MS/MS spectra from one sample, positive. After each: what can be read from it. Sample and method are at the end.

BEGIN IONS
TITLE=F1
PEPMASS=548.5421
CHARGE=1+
149.0582 1
167.0699 1
224.2339 1
236.2370 26 C16H30N+
252.2701 4 C17H34N+
254.2502 2
264.2689 31 C18H34N+
278.2796 1
282.2827 3
312.3292 1
419.3561 1
475.4079 2
518.5364 2
530.5278 8 C36H68NO+ (loss of H2O)
530.5517 1
531.2760 1
548.5385 100 C36H70NO2+ precursor
END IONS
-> Cer 36:1;O2, C36H71NO3, [M+H-H2O]+; ceramide by its class-specific fragments. tR 7.4 min.

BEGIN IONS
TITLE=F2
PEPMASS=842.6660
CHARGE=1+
184.0735 11 C5H15NO4P+
652.5911 1
652.6142 1
666.6256 1
680.6464 1
776.5972 2 C46H83NO6P+ (loss of C2H10O2)
784.5784 2
790.6092 2 C47H85NO6P+ (loss of CH8O2)
835.6681 10
836.6746 1
842.6630 100 C48H93NO8P+ precursor
END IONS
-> PC 40:2, C48H92NO8P, [M+H]+; phosphatidylcholine by its class-specific fragments. Sum composition; the individual chains are not resolved. tR 7.8 min.

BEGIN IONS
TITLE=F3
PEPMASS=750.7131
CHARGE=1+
60.0461 5
60.0824 3
88.1127 46
100.1115 11
101.1133 2
102.0915 85
102.1278 100
319.1927 7
321.1877 4
369.3509 59 C27H45+
382.1815 5
382.2078 4
470.4315 8
630.8439 2
715.5979 5
733.7713 3
748.2832 3
END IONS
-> Composition C51H92NO2+; not identified further. Likely class: Steroids and steroid derivatives. Confidence 0.95. tR 10.7 min.

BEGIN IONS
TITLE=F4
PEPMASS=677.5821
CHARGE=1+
59.0629 19
88.1138 1
379.2853 4 C23H39O4+
380.2873 2
380.3178 1
579.5353 27 C37H71O4+ (loss of C4H6N2O)
617.1652 2
617.1893 6
660.5295 1
677.5814 100 C41H77N2O5+ precursor
END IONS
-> Composition C41H77N2O5+; not identified further. Another ion of the same compound would help confirm this. Confidence 0.95. tR 7.7 min.

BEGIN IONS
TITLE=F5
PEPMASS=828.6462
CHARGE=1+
166.1316 1
184.0716 10
185.0769 1
186.0728 1
385.2802 1
638.5873 2
645.4750 1
645.5746 1
652.5886 2 C40H78NO5+ (loss of C7H13O3P)
762.5732 3
769.4720 1
769.5128 1
770.5957 1
770.6251 1
776.5624 1
776.5981 3 C46H83NO6P+ (loss of CH8O2)
785.5354 1
809.6381 1
821.6520 14
822.6342 1
822.6537 1
826.0097 1
828.6459 100 C47H91NO8P+ precursor
END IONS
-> Formula only (level 4): ion C47H91NO8P+; adduct uncertain. tR 7.5 min.

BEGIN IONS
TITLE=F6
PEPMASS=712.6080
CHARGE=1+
88.1126 16
89.1144 5
267.2684 13 C18H35O+
339.2849 20
369.3483 3
413.3277 11 C24H45O5+
413.3525 2
439.3789 10 C27H51O4+
605.5364 28 C35H73O7+ (loss of C7H9N)
607.6076 10
644.6025 8
677.5723 100 C42H77O6+ (loss of H2O + NH3)
712.6183 80
END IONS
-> Tentative composition C42H82NO7+. tR 8.5 min.

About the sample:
Sample origin: Homo sapiens
Method: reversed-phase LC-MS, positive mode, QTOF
Clinical group: scleroderma, high risk, normal pulmonary pressures
Treatment: peak exercise
Material: plasma
Project: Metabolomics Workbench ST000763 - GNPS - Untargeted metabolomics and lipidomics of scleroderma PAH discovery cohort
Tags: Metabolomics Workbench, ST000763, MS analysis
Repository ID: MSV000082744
